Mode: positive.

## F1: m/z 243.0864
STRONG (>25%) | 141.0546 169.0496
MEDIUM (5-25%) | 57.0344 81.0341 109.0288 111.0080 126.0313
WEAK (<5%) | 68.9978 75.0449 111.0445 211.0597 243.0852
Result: Likely formula C11H14O6 ([M+H]+, ion C11H15O6+). Confidence 0.98. Energy setting: 27.5.
Annotated peaks: 243.0852 C11H15O6+ precursor | 169.0496 C8H9O4+ | 141.0546 C7H9O3+ | 126.0313 C6H6O3+• | 111.0080 C5H3O3+ | 109.0288 C6H5O2+ | 81.0341 C5H5O+ | 57.0344 C3H5O+

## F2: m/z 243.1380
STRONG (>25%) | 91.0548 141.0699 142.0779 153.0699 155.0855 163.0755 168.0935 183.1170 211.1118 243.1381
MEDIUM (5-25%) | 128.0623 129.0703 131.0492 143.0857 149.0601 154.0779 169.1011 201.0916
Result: The ion is C16H19O2+. Confidence 1.00. Energy setting: 27.5.
Annotated peaks: 243.1381 C16H19O2+ precursor | 211.1118 C15H15O+ | 201.0916 C13H13O2+ | 183.1170 C14H15+ | 169.1011 C13H13+ | 168.0935 C13H12+• | 163.0755 C10H11O2+ | 155.0855 C12H11+ | 154.0779 C12H10+• | 153.0699 C12H9+ | 149.0601 C9H9O2+ | 143.0857 C11H11+ | 142.0779 C11H10+• | 141.0699 C11H9+ | 131.0492 C9H7O+ | 129.0703 C10H9+ | 128.0623 C10H8+• | 91.0548 C7H7+

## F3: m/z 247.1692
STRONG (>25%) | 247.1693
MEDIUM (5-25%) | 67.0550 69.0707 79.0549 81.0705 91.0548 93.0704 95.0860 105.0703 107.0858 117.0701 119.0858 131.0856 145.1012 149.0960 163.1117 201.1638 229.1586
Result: The ion is C16H23O2+. Confidence 1.00. Energy setting: 27.5.
Annotated peaks: 247.1693 C16H23O2+ precursor | 229.1586 C16H21O+ | 201.1638 C15H21+ | 163.1117 C11H15O+ | 149.0960 C10H13O+ | 145.1012 C11H13+ | 131.0856 C10H11+ | 119.0858 C9H11+ | 117.0701 C9H9+ | 107.0858 C8H11+ | 105.0703 C8H9+ | 95.0860 C7H11+ | 93.0704 C7H9+ | 91.0548 C7H7+ | 81.0705 C6H9+ | 79.0549 C6H7+ | 69.0707 C5H9+ | 67.0550 C5H7+

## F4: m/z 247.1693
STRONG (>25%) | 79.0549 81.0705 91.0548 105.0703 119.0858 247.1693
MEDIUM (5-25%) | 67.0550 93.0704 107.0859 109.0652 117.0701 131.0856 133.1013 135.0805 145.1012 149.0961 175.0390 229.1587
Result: The ion is C16H23O2+. Confidence 1.00. Energy setting: 27.5.
Annotated peaks: 247.1693 C16H23O2+ precursor | 229.1587 C16H21O+ | 149.0961 C10H13O+ | 145.1012 C11H13+ | 135.0805 C9H11O+ | 133.1013 C10H13+ | 131.0856 C10H11+ | 119.0858 C9H11+ | 117.0701 C9H9+ | 109.0652 C7H9O+ | 107.0859 C8H11+ | 105.0703 C8H9+ | 93.0704 C7H9+ | 91.0548 C7H7+ | 81.0705 C6H9+ | 79.0549 C6H7+ | 67.0550 C5H7+

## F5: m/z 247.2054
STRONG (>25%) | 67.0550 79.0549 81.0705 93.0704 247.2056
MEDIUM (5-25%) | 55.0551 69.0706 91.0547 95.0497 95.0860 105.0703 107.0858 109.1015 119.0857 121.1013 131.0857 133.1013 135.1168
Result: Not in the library, but it fragments like FA 18:4 offset by -30.0106 = -CH2O. So [M+H]+ of C17H26O. Treat the relationship as a lead only. Energy setting: 27.5.
Annotated peaks: 247.2056 C17H27O+ precursor | 135.1168 C10H15+ | 133.1013 C10H13+ | 131.0857 C10H11+ | 121.1013 C9H13+ | 119.0857 C9H11+ | 109.1015 C8H13+ | 107.0858 C8H11+ | 105.0703 C8H9+ | 95.0860 C7H11+ | 95.0497 C6H7O+ | 93.0704 C7H9+ | 91.0547 C7H7+ | 81.0705 C6H9+ | 79.0549 C6H7+ | 69.0706 C5H9+ | 67.0550 C5H7+ | 55.0551 C4H7+

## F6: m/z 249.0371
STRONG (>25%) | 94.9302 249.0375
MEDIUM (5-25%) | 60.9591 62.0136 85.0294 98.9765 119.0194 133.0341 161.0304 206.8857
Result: No confident match or formula. Energy setting: 27.5.

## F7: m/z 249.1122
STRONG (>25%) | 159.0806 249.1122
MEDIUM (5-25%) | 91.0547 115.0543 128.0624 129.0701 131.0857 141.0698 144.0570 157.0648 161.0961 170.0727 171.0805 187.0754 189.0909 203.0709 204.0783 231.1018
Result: The ion is C14H17O4+. Confidence 1.00. Energy setting: 27.5.
Annotated peaks: 249.1122 C14H17O4+ precursor | 231.1018 C14H15O3+ | 204.0783 C12H12O3+• | 203.0709 C12H11O3+ | 189.0909 C12H13O2+ | 187.0754 C12H11O2+ | 171.0805 C12H11O+ | 170.0727 C12H10O+• | 161.0961 C11H13O+ | 159.0806 C11H11O+ | 157.0648 C11H9O+ | 144.0570 C10H8O+• | 141.0698 C11H9+ | 131.0857 C10H11+ | 129.0701 C10H9+ | 128.0624 C10H8+• | 115.0543 C9H7+ | 91.0547 C7H7+

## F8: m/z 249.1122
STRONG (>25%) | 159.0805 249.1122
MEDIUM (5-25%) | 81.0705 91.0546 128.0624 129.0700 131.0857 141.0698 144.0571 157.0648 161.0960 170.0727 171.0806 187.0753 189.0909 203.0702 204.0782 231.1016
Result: The ion is C14H17O4+. Confidence 1.00. Energy setting: 27.5.
Annotated peaks: 249.1122 C14H17O4+ precursor | 231.1016 C14H15O3+ | 204.0782 C12H12O3+• | 203.0702 C12H11O3+ | 189.0909 C12H13O2+ | 187.0753 C12H11O2+ | 171.0806 C12H11O+ | 170.0727 C12H10O+• | 161.0960 C11H13O+ | 159.0805 C11H11O+ | 157.0648 C11H9O+ | 144.0571 C10H8O+• | 141.0698 C11H9+ | 131.0857 C10H11+ | 129.0700 C10H9+ | 128.0624 C10H8+• | 91.0546 C7H7+ | 81.0705 C6H9+

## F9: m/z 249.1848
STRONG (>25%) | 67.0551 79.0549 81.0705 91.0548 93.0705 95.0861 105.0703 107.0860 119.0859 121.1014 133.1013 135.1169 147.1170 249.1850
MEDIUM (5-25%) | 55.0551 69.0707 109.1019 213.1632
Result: The ion is C16H25O2+. Confidence 1.00. Energy setting: 27.5.
Annotated peaks: 249.1850 C16H25O2+ precursor | 147.1170 C11H15+ | 135.1169 C10H15+ | 133.1013 C10H13+ | 121.1014 C9H13+ | 119.0859 C9H11+ | 109.1019 C8H13+ | 107.0860 C8H11+ | 105.0703 C8H9+ | 95.0861 C7H11+ | 93.0705 C7H9+ | 91.0548 C7H7+ | 81.0705 C6H9+ | 79.0549 C6H7+ | 69.0707 C5H9+ | 67.0551 C5H7+ | 55.0551 C4H7+

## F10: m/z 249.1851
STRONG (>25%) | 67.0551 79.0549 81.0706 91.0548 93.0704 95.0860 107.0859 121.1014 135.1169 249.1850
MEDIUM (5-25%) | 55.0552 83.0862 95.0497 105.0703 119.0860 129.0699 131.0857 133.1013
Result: The ion is C16H25O2+. Confidence 1.00. Energy setting: 27.5.
Annotated peaks: 249.1850 C16H25O2+ precursor | 135.1169 C10H15+ | 133.1013 C10H13+ | 131.0857 C10H11+ | 129.0699 C10H9+ | 121.1014 C9H13+ | 119.0860 C9H11+ | 107.0859 C8H11+ | 105.0703 C8H9+ | 95.0860 C7H11+ | 95.0497 C6H7O+ | 93.0704 C7H9+ | 91.0548 C7H7+ | 83.0862 C6H11+ | 81.0706 C6H9+ | 79.0549 C6H7+ | 67.0551 C5H7+ | 55.0552 C4H7+

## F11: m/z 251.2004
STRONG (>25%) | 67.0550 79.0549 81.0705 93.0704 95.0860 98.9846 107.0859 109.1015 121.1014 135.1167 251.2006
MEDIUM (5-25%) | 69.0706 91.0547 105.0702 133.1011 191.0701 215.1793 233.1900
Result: The ion is C16H27O2+. Likely class: Fatty Acyls. Confidence 1.00. Energy setting: 27.5.
Annotated peaks: 251.2006 C16H27O2+ precursor | 233.1900 C16H25O+ | 215.1793 C16H23+ | 135.1167 C10H15+ | 133.1011 C10H13+ | 121.1014 C9H13+ | 109.1015 C8H13+ | 107.0859 C8H11+ | 105.0702 C8H9+ | 95.0860 C7H11+ | 93.0704 C7H9+ | 91.0547 C7H7+ | 81.0705 C6H9+ | 79.0549 C6H7+ | 69.0706 C5H9+ | 67.0550 C5H7+

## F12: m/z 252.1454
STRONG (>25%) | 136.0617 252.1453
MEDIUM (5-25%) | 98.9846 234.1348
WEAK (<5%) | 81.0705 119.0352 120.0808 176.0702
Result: Likely formula C11H17N5O2 ([M+H]+, ion C11H18N5O2+). Likely class: Imidazopyrimidines. Confidence 0.87. Energy setting: 27.5.
Annotated peaks: 252.1453 C11H18N5O2+ precursor | 234.1348 C11H16N5O+ | 136.0617 C5H6N5+

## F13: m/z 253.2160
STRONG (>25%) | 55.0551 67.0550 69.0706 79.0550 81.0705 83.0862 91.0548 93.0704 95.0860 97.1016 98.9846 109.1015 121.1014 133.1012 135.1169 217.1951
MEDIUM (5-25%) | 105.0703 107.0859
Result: The ion is C16H29O2+. Confidence 1.00. Energy setting: 27.5.
Annotated peaks: 217.1951 C16H25+ | 135.1169 C10H15+ | 133.1012 C10H13+ | 121.1014 C9H13+ | 109.1015 C8H13+ | 107.0859 C8H11+ | 105.0703 C8H9+ | 97.1016 C7H13+ | 95.0860 C7H11+ | 93.0704 C7H9+ | 91.0548 C7H7+ | 83.0862 C6H11+ | 81.0705 C6H9+ | 79.0550 C6H7+ | 69.0706 C5H9+ | 67.0550 C5H7+ | 55.0551 C4H7+

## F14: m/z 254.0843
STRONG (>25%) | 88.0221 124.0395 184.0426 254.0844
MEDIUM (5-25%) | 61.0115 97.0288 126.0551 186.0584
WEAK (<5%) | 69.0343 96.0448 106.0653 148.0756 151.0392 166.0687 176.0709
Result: Likely formula C12H15NO3S ([M+H]+, ion C12H16NO3S+). Confidence 0.90. Energy setting: 27.5.
Chance of each structure for C12H15NO3S [M+H]+: C=CC1C(O)OC=C2C(=O)N3CCSC3CC21 (in silico), p=0.23 | not listed, p=0.77
Annotated peaks: 254.0844 C12H16NO3S+ precursor | 186.0584 C8H12NO2S+ | 184.0426 C8H10NO2S+ | 126.0551 C6H8NO2+ | 124.0395 C6H6NO2+ | 97.0288 C5H5O2+ | 96.0448 C5H6NO+ | 88.0221 C3H6NS+ | 61.0115 C2H5S+

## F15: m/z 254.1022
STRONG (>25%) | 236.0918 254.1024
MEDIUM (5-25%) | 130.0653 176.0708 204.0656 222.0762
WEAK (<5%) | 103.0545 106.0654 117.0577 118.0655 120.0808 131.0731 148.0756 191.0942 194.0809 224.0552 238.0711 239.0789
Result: Likely formula C12H15NO5 ([M+H]+, ion C12H16NO5+). Confidence 0.82. Energy setting: 27.5.
Annotated peaks: 254.1024 C12H16NO5+ precursor | 238.0711 C11H12NO5+ | 236.0918 C12H14NO4+ | 224.0552 C10H10NO5+ | 222.0762 C11H12NO4+ | 204.0656 C11H10NO3+ | 194.0809 C10H12NO3+ | 176.0708 C10H10NO2+ | 130.0653 C9H8N+ | 120.0808 C8H10N+

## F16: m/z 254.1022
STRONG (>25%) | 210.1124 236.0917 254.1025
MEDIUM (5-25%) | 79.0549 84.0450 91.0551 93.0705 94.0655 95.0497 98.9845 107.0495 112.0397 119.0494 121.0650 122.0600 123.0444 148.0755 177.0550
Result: The ion is C12H16NO5+. Confidence 0.99. Energy setting: 27.5.
Annotated peaks: 254.1025 C12H16NO5+ precursor | 236.0917 C12H14NO4+ | 210.1124 C11H16NO3+ | 177.0550 C10H9O3+ | 148.0755 C9H10NO+ | 123.0444 C7H7O2+ | 122.0600 C7H8NO+ | 121.0650 C8H9O+ | 119.0494 C8H7O+ | 112.0397 C5H6NO2+ | 107.0495 C7H7O+ | 95.0497 C6H7O+ | 94.0655 C6H8N+ | 93.0705 C7H9+ | 91.0551 C7H7+ | 84.0450 C4H6NO+ | 79.0549 C6H7+

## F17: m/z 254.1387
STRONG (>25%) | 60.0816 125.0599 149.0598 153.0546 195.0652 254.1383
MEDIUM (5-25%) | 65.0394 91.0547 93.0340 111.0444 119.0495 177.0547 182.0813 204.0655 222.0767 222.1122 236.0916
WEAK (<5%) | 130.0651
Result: The ion is C13H20NO4+. Likely class: Carboxylic acids and derivatives. Confidence 1.00. Energy setting: 27.5.
Annotated peaks: 254.1383 C13H20NO4+ precursor | 222.1122 C12H16NO3+ | 195.0652 C10H11O4+ | 182.0813 C9H12NO3+ | 177.0547 C10H9O3+ | 153.0546 C8H9O3+ | 149.0598 C9H9O2+ | 130.0651 C9H8N+ | 125.0599 C7H9O2+ | 119.0495 C8H7O+ | 111.0444 C6H7O2+ | 93.0340 C6H5O+ | 91.0547 C7H7+ | 65.0394 C5H5+ | 60.0816 C3H10N+

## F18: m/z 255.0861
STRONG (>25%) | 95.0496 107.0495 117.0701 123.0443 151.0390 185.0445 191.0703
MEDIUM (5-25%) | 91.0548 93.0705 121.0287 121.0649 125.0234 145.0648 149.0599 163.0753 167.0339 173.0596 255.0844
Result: Likely formula C12H14O6 ([M+H]+, ion C12H15O6+). Confidence 0.85. Energy setting: 27.5.
Annotated peaks: 255.0844 C12H15O6+ precursor | 191.0703 C11H11O3+ | 185.0445 C8H9O5+ | 173.0596 C11H9O2+ | 167.0339 C8H7O4+ | 163.0753 C10H11O2+ | 151.0390 C8H7O3+ | 149.0599 C9H9O2+ | 145.0648 C10H9O+ | 125.0234 C6H5O3+ | 123.0443 C7H7O2+ | 121.0649 C8H9O+ | 121.0287 C7H5O2+ | 117.0701 C9H9+ | 107.0495 C7H7O+ | 95.0496 C6H7O+ | 93.0705 C7H9+ | 91.0548 C7H7+

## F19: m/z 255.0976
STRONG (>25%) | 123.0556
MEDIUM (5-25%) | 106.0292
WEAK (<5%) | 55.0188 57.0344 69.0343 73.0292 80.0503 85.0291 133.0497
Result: Level 2: Nicotinamide riboside | C11H15N2O5 | [M]+ | NC(=O)c1ccc[n+](C2OC(CO)C(O)C2O)c1 Stereochemistry is not determined. Compound class: Organooxygen compounds. Energy setting: 27.5.
Annotated peaks: 123.0556 C6H7N2O+ | 106.0292 C6H4NO+ | 85.0291 C4H5O2+ | 80.0503 C5H6N+ | 73.0292 C3H5O2+ | 69.0343 C4H5O+ | 57.0344 C3H5O+ | 55.0188 C3H3O+

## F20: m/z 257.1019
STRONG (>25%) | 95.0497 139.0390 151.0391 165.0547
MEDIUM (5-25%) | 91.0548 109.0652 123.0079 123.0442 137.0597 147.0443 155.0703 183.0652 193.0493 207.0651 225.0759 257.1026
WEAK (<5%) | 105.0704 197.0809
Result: Likely formula C12H16O6 ([M+H]+, ion C12H17O6+). Confidence 0.87. Energy setting: 27.5.
Annotated peaks: 257.1026 C12H17O6+ precursor | 225.0759 C11H13O5+ | 207.0651 C11H11O4+ | 197.0809 C10H13O4+ | 193.0493 C10H9O4+ | 183.0652 C9H11O4+ | 165.0547 C9H9O3+ | 155.0703 C8H11O3+ | 151.0391 C8H7O3+ | 147.0443 C9H7O2+ | 139.0390 C7H7O3+ | 137.0597 C8H9O2+ | 123.0442 C7H7O2+ | 109.0652 C7H9O+ | 105.0704 C8H9+ | 95.0497 C6H7O+ | 91.0548 C7H7+

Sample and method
Species named by the depositors: Lonicera japonica
MS platform: Q Exactive
Study: Reference metabolome of Lonicera japonica, several tissues, redundant spectra removed
